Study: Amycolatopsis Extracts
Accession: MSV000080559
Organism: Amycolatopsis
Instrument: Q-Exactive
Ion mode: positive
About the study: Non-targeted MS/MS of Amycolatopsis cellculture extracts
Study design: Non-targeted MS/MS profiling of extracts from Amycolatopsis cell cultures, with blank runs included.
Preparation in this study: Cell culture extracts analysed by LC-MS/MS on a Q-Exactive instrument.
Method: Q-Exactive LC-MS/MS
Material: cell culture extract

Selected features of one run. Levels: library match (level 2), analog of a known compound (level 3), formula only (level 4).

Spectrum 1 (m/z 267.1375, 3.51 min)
225.1277   9999 C16H17O+ (C2H2O lost)
267.1377   5419 C18H19O2+ precursor
171.0805   4306 C12H11O+ (C6H8O lost)
144.1102   1146
143.1066   691
239.1429   642 C17H19O+ (CO lost)
81.0701   565 C6H9+
210.1038   326
223.1116   283
197.0963   272
207.1172   243
249.1275   238
95.0492   222
196.0881   177
183.0805   157
181.1011   143
143.0859   126
155.0860   126
-> Composition C18H19O2+; not identified further.

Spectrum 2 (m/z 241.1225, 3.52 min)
171.0806   9999 C12H11O+ (C4H6O lost)
241.1212   5292 C16H17O2+ precursor
223.1122   957 C16H15O+ (H2O lost)
154.1589   933
213.1275   701 C15H17O+ (CO lost)
198.1151   461
163.0863   384
223.1321   362
227.1279   248
98.0963   243
143.0858   243
95.0856   240
109.1011   238
181.1009   218
195.1170   207
97.0648   187
81.0701   185
177.1283   173
-> Composition C16H17O2+; not identified further.

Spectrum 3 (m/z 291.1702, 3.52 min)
256.1333   9999 C16H18NO2+ (H2O + NH3 lost)
274.1436   4397 C16H20NO3+ (NH3 lost)
291.1704   4314 C16H23N2O3+ precursor
158.0602   4067 C10H8NO+
228.1385   3222 C15H18NO+ (CH5NO2 lost)
238.1228   1490 C16H16NO+ (2 H2O + NH3 lost)
164.0344   1476 C8H6NO3+
120.0444   1213 C7H6NO+
109.1012   1086 C8H13+
146.0237   1012
122.0601   944 C7H8NO+
146.0603   921 C9H8NO+
95.0856   613 C7H11+
138.0550   426 C7H8NO2+
174.0550   414 C10H8NO2+
273.1596   378
172.0761   371
132.0446   285
-> Composition C16H23N2O3+; not identified further.

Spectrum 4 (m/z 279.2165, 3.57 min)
89.0598   9999 C4H9O2+
145.1225   2912 C8H17O2+
149.0235   1523
101.0962   1006 C6H13O+
131.1068   1003 C7H15O2+
203.1643   652 C11H23O3+ (C3H8O2 lost)
87.0442   510 C4H7O2+
83.0857   312
245.1538   287
121.1014   264
279.2176   239 C14H31O5+ precursor
129.0912   206
175.1487   204
166.1233   202
93.0700   171
199.1488   167
157.0654   161
217.1593   160
-> Ion C14H31O5+, likely [M+H]+ of C14H30O5; structure open. Likely class: Organooxygen compounds.
Chance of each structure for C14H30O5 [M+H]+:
CCCCOCCOCCOCC(C)OCC(C)O (in silico) 0.10
CCCCOCCOCCOCCCOCCCO (in silico) 0.04
not listed 0.86

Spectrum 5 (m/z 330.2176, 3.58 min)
313.1906   9999 C19H25N2O2+ (NH3 lost)
330.2176   4455 C19H28N3O2+ precursor
285.1958   3103 C18H25N2O+ (CH3NO lost)
173.0710   198
161.0710   116
-> Composition C19H28N3O2+; not identified further.

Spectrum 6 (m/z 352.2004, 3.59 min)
352.1997   9999 C19H27N3NaO2+ precursor
101.0598   2951 C5H9O2+
197.0965   1744 C14H13O+
211.1115   1317 C15H15O+
102.0633   1207
171.0810   604 C12H11O+
87.0442   582 C4H7O2+
335.2010   549
158.0890   303 C4H13N3NaO2+
115.0753   284 C6H11O2+
261.0239   265
317.1882   254
225.1274   231 C16H17O+
89.0599   181
271.1452   178
177.1277   175 C12H17O+
209.0970   166 C15H13O+
208.1690   165 C13H22NO+
-> Composition C19H27N3NaO2+; not identified further. This ion alone may not settle the call.

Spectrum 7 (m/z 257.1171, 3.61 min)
211.1119   9999 C15H15O+ (CH2O2 lost)
155.0856   6479 C12H11+
239.1066   5195 C16H15O2+ (H2O lost)
193.1013   3332 C15H13+ (CH2O2 + H2O lost)
257.1164   2668 C16H17O3+ precursor
158.0729   2499 C11H10O+•
183.0808   1941 C13H11O+ (C3H6O2 lost)
171.0805   1836 C12H11O+ (C4H6O2 lost)
167.0857   1286 C13H11+ (C3H6O3 lost)
224.0835   1174 C15H12O2+•
221.0977   964 C16H13O+ (2 H2O lost)
196.0884   788
184.0882   585
99.0439   577 C5H7O2+
183.1167   543 C14H15+ (C2H2O3 lost)
239.1835   325
95.0856   278
109.1010   258
-> Composition C16H17O3+; not identified further.

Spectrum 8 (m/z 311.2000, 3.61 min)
197.0962   9999 C14H13O+
311.2001   5073 C21H27O2+ precursor
171.0806   4318 C12H11O+
211.1119   3134 C15H15O+
223.1120   1301 C16H15O+ (C5H12O lost)
159.0806   1213 C11H11O+
153.1275   1178 C10H17O+
139.1119   1174 C9H15O+
237.1274   850 C17H17O+ (C4H10O lost)
293.1899   809 C21H25O+ (H2O lost)
225.1277   700 C16H17O+ (C5H10O lost)
93.0700   560 C7H9+
209.0962   543 C15H13O+
107.0856   501 C8H11+
85.0650   397
195.1168   389
81.0701   380
224.1196   357
-> Composition C21H27O2+; not identified further.

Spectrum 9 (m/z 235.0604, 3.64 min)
235.0602   9999 C12H11O5+ precursor
220.0368   5615 C11H8O5+•
192.0417   1225 C10H8O4+•
147.0440   81
175.0390   64
189.0550   61
-> Ion C12H11O5+, likely [M+H]+ of C12H10O5; structure open.
Chance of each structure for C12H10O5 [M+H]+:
8-methoxy-6-methyl-4-oxochromene-2-carboxylic acid, COc1cc(C)cc2c(=O)cc(C(=O)O)oc12 0.28
8-hydroxy-5,6-dimethoxynaphthalene-1,4-dione, COc1cc(O)c2c(c1OC)C(=O)C=CC2=O 0.10
5-methoxy-7-methyl-4-oxochromene-2-carboxylic acid, COc1cc(C)cc2oc(C(=O)O)cc(=O)c12 0.04
not listed 0.58

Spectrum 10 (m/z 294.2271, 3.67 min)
89.0598   9999 C4H9O2+
101.0598   9403 C5H9O2+
145.1224   5048 C8H17O2+
115.0757   3283 C6H11O2+
131.1066   756 C7H15O2+
219.1751   712
87.0442   710 C4H7O2+
277.1997   687 C14H29O5+ (NH3 lost)
101.0963   649 C6H13O+
97.0649   571 C6H9O+
260.1740   382
151.1119   368
81.0705   353
-> Ion C14H32NO5+, likely [M+NH4]+ of C14H28O5; structure open.
Chance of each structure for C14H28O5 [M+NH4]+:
1-[2-[2-[2-(2-ethenoxyethoxy)ethoxy]ethoxy]ethoxy]butane, C=COCCOCCOCCOCCOCCCC 0.49
not listed 0.51

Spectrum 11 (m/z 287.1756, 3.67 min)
93.0700   9999 C7H9+
270.1487   9149 C17H20NO2+ (NH3 lost)
133.1013   7358 C10H13+
120.0445   5981 C7H6NO+
252.1384   5541 C17H18NO+ (H2O + NH3 lost)
194.0966   4650 C14H12N+ (C3H11NO2 lost)
287.1749   4392 C17H23N2O2+ precursor
212.1074   2832 C14H14NO+ (C3H9NO lost)
242.1549   2447 C16H20NO+ (CH3NO lost)
137.0713   1953 C7H9N2O+
151.1120   1771 C10H15O+
107.0855   1659 C8H11+
146.0604   1440 C9H8NO+
197.1371   1333
172.0760   1191 C11H10NO+
105.0698   1189 C8H9+
269.1625   1094
91.0543   1059 C7H7+
-> Composition C17H23N2O2+; not identified further.

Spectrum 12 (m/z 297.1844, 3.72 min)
157.0650   9999 C11H9O+
197.0962   6464 C14H13O+
297.1843   6078 C20H25O2+ precursor
183.0806   5395 C13H11O+
209.0962   4694 C15H13O+ (C5H12O lost)
223.1122   2929 C16H15O+ (C4H10O lost)
279.1744   2795 C20H23O+ (H2O lost)
210.1854   2680
171.0805   2651 C12H11O+
195.0804   2012 C14H11O+
232.9281   1514
211.1120   1327 C15H15O+ (C5H10O lost)
139.1115   978 C9H15O+
250.9387   976
121.1014   804 C9H13+
109.1013   681 C8H13+
93.0702   673 C7H9+
95.0855   673 C7H11+
-> Composition C20H25O2+; not identified further.

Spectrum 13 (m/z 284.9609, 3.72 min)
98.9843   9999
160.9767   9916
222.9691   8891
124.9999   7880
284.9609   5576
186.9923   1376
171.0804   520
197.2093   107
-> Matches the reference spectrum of Tris(2-chloroethyl) phosphate. Formula C6H12Cl3O4P, ion [M+H]+, structure O=P(OCCCl)(OCCCl)OCCCl.

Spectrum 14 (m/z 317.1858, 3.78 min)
299.1750   9999 C18H23N2O2+ (H2O lost)
317.1859   3620 C18H25N2O3+ precursor
271.1804   3254 C17H23N2O+ (CH2O2 lost)
173.0711   280
161.0710   217
-> Ion C18H25N2O3+, likely [M+H]+ of C18H24N2O3; structure open.

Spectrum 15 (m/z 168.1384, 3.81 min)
168.1384   9999 C10H18NO+ precursor
123.1169   4294 C9H15+ (CH3NO lost)
109.1012   1965 C8H13+ (C2H5NO lost)
151.0391   1329
81.0701   1119 C6H9+ (C4H9NO lost)
84.9599   1059
112.0757   878 C6H10NO+ (C4H8 lost)
151.1118   860 C10H15O+ (NH3 lost)
100.0757   722 C5H10NO+ (C5H8 lost)
83.0857   602 C6H11+ (C4H7NO lost)
125.0597   563
86.0966   444 C5H12N+ (C5H6O lost)
95.0856   357 C7H11+ (C3H7NO lost)
95.0492   334 C6H7O+ (C4H11N lost)
102.9702   260
107.0854   250 C8H11+ (C2H7NO lost)
85.9631   249
109.0648   245 C7H9O+ (C3H9N lost)
-> Ion C10H18NO+, likely [M+H]+ of C10H17NO; structure open.
Chance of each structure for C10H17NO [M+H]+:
3,7-dimethylocta-2,6-dienamide, CC(C)=CCCC(C)=CC(N)=O 0.42
CC(C)=CC1C(C(N)=O)C1(C)C 0.03
not listed 0.55

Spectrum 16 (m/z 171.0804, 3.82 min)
171.0806   9999 C12H11O+ precursor
143.0857   4152 C11H11+ (CO lost)
128.0622   2876 C10H8+•
88.9527   1565
89.0711   1308
100.1123   746
142.1470   379
107.0856   284
106.9633   265
93.0698   246
83.0857   229
135.1166   218
81.0702   133
145.0647   133
153.1278   125
97.0649   123
148.0185   118
111.0805   109
-> Composition C12H11O+; not identified further.

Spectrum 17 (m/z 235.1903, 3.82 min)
89.0598   9999 C4H9O2+
85.1014   5048 C6H13+
151.0966   2185 C6H15O4+ (C6H12 lost)
133.0860   1763 C6H13O3+
220.0368   817
107.0702   463 C4H11O3+
129.1274   388
235.1895   248 C12H27O4+ precursor
179.1064   223
217.1958   157
190.1672   152
109.1014   150
192.0419   135
83.0858   119
-> Composition C12H27O4+; not identified further.

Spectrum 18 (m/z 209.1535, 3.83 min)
173.1326   9999 C13H17+ (2 H2O lost)
191.1431   7367 C13H19O+ (H2O lost)
163.1482   3567 C12H19+ (CH2O2 lost)
95.0856   3200 C7H11+
81.0701   2151 C6H9+
131.0857   2076 C10H11+ (C3H10O2 lost)
209.1531   1642 C13H21O2+ precursor
84.9598   1617
168.1385   1553
85.0649   762 C5H9O+
93.0701   738 C7H9+
121.1013   606 C9H13+ (C4H8O2 lost)
111.0805   603 C7H11O+ (C6H10O lost)
107.0854   603 C8H11+
147.1168   446 C11H15+ (C2H6O2 lost)
123.0804   408 C8H11O+ (C5H10O lost)
149.1327   378
143.9967   352
-> Composition C13H21O2+; not identified further. Possibly formed in the source.

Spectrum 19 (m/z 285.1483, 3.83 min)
171.0806   9999 C12H11O+
239.1432   5405 C17H19O+ (CH2O2 lost)
225.1277   3056 C16H17O+ (C2H4O2 lost)
267.1378   2715 C18H19O2+ (H2O lost)
211.1118   1345 C15H15O+ (C3H6O2 lost)
221.1327   981 C17H17+ (CH2O2 + H2O lost)
183.1168   976 C14H15+
143.0856   692 C11H11+
197.1323   621 C15H17+ (C3H4O3 lost)
207.1170   619 C16H15+ (C2H6O3 lost)
197.0961   618 C14H13O+ (C4H8O2 lost)
127.0754   556 C7H11O2+
285.1462   538 C18H21O3+ precursor
181.1013   507 C14H13+
155.0856   503 C12H11+
159.0805   499 C11H11O+
211.1475   494 C16H19+ (C2H2O3 lost)
195.1170   480 C15H15+ (C3H6O3 lost)
-> Composition C18H21O3+; not identified further.

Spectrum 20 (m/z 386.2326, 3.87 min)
171.0806   9999 C12H11O+
151.1120   3911 C10H15O+
211.1120   2976 C15H15O+
333.1844   2248 C23H25O2+ (2 H2O + NH3 lost)
133.1011   1770 C10H13+
179.1067   1712 C11H15O2+
223.1119   1662 C16H15O+
175.1118   1656 C12H15O+
351.1956   1555 C23H27O3+ (H2O + NH3 lost)
197.0963   1326 C14H13O+
350.2104   1304 C23H28NO2+ (2 H2O lost)
386.2353   1254 C23H32NO4+ precursor
147.1169   1141 C11H15+
368.2210   1031 C23H30NO3+ (H2O lost)
235.1118   940
237.1277   829 C17H17O+
126.0911   819 C7H12NO+
315.1736   759 C23H23O+ (H9NO3 lost)
-> Composition C23H32NO4+; not identified further.

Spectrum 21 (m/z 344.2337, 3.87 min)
327.2065   9999 C20H27N2O2+ (NH3 lost)
344.2336   4228 C20H30N3O2+ precursor
299.2112   3235 C19H27N2O+ (CH3NO lost)
173.0708   223
161.0710   127
-> Ion C20H30N3O2+, likely [M+H]+ of C20H29N3O2; structure open.

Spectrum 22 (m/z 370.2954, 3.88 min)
370.2956   9999 C21H40NO4+ precursor
123.1169   1467 C9H15+
81.0701   565 C6H9+
124.0871   381
98.0965   363 C6H12N+
217.1433   249 C11H21O4+
154.1586   227 C10H20N+
95.0859   107 C7H11+
-> Composition C21H40NO4+; not identified further.

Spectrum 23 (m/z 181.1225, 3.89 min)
181.1225   9999 C11H17O2+ precursor
135.1169   1535 C10H15+ (CH2O2 lost)
163.1119   1476 C11H15O+ (H2O lost)
107.0856   853 C8H11+ (C3H6O2 lost)
121.1013   558 C9H13+ (C2H4O2 lost)
95.0856   477 C7H11+ (C4H6O2 lost)
145.1012   418 C11H13+ (2 H2O lost)
139.0755   368 C8H11O2+ (C3H6 lost)
93.0700   275 C7H9+ (C4H8O2 lost)
81.0702   179 C6H9+
123.0805   171 C8H11O+ (C3H6O lost)
111.9682   161
79.0546   140
125.0597   117 C7H9O2+ (C4H8 lost)
119.0856   106 C9H11+ (C2H6O2 lost)
121.0647   91
153.1277   81 C10H17O+ (CO lost)
109.1012   79 C8H13+ (C3H4O2 lost)
-> Level 2: Dihydroactinidiolide | C11H16O2 | [M+H]+ | O=C1C=C2C(C)(C)CCCC2(C)O1

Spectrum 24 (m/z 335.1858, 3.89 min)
289.1796   9999 C18H25O3+ (CH2O2 lost)
243.1745   7050 C17H23O+ (C2H4O4 lost)
335.1846   2063 C19H27O5+ precursor
225.1641   1676 C17H21+
271.1693   1170 C18H23O2+ (CH2O2 + H2O lost)
215.1803   723 C16H23+
95.0856   515 C7H11+
187.1118   173
81.0701   163
271.2010   155
135.0808   146
169.1010   134
227.1810   126
258.0205   122
261.1852   113
228.1503   111
123.1165   109
161.0957   104
-> Ion C19H27O5+, likely [M+H]+ of C19H26O5; structure open.

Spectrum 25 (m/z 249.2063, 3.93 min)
117.0911   9999 C6H13O2+
115.1118   3820 C7H15O+
161.0962   3650
101.0961   2885 C6H13O+
173.1537   2112 C10H21O2+ (C3H8O2 lost)
163.0757   1612
249.2066   1294 C13H29O4+ precursor
190.1672   1231
99.0804   1031 C6H11O+
135.0807   983
175.1333   767 C9H19O3+ (C4H10O lost)
150.0672   634
89.0600   355
115.0756   354
107.0854   353
232.1790   309
97.1012   302
119.0858   286
-> Ion C13H29O4+, likely [M+H]+ of C13H28O4; structure open. Likely class: Organooxygen compounds.

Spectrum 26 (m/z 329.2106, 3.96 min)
171.0806   9999 C12H11O+
211.1119   2727 C15H15O+
139.1118   2556 C9H15O+
197.0963   2157 C14H13O+
159.0807   2156 C11H11O+
311.2004   1778 C21H27O2+ (H2O lost)
209.0963   1048
223.1119   1019
293.1895   915 C21H25O+ (2 H2O lost)
95.0858   810 C7H11+
225.1279   676 C16H17O+
111.1170   607 C8H15+
121.1014   591 C9H13+
329.2152   586 C21H29O3+ precursor
237.1281   572
185.0963   544 C13H13O+
143.0855   465 C11H11+
93.0701   458 C7H9+
-> Composition C21H29O3+; not identified further.

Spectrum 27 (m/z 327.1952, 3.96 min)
171.0806   9999 C12H11O+
223.1120   6376 C16H15O+
127.1118   4885 C8H15O+
155.1067   3398 C9H15O2+
241.1223   2851 C16H17O2+ (C5H10O lost)
291.1734   1907 C21H23O+ (2 H2O lost)
327.1962   1673 C21H27O3+ precursor
211.1118   1601 C15H15O+
309.1846   1462 C21H25O2+ (H2O lost)
229.1224   1207 C15H17O2+ (C6H10O lost)
109.1013   952 C8H13+
197.0962   941 C14H13O+
151.1120   859 C10H15O+
195.1164   729 C15H15+
107.0858   629 C8H11+
157.0648   536 C11H9O+
99.0806   486 C6H11O+
143.0856   484 C11H11+
-> Composition C21H27O3+; not identified further.

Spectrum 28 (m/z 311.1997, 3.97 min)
171.0806   9999 C12H11O+
311.2007   8422 C21H27O2+ precursor
197.0961   7333 C14H13O+
211.1119   6850 C15H15O+
139.1118   5786 C9H15O+
223.1121   2605 C16H15O+ (C5H12O lost)
209.0952   2136 C15H13O+
293.1885   1832 C21H25O+ (H2O lost)
237.1276   1439 C17H17O+ (C4H10O lost)
269.1649   1020
225.1285   862 C16H17O+ (C5H10O lost)
93.0702   828 C7H9+
227.1187   760
121.1011   745 C9H13+
107.0859   709 C8H11+
210.1047   695
135.1170   664 C10H15+
210.1856   633
-> Composition C21H27O2+; not identified further.

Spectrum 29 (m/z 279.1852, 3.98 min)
236.1309   9999 C16H16N2+•
237.1387   7821 C16H17N2+ (C3H6 lost)
279.1847   4675 C19H23N2+ precursor
149.0235   3183
222.1153   653
235.1232   305
221.1080   207
-> Composition C19H23N2+; not identified further.
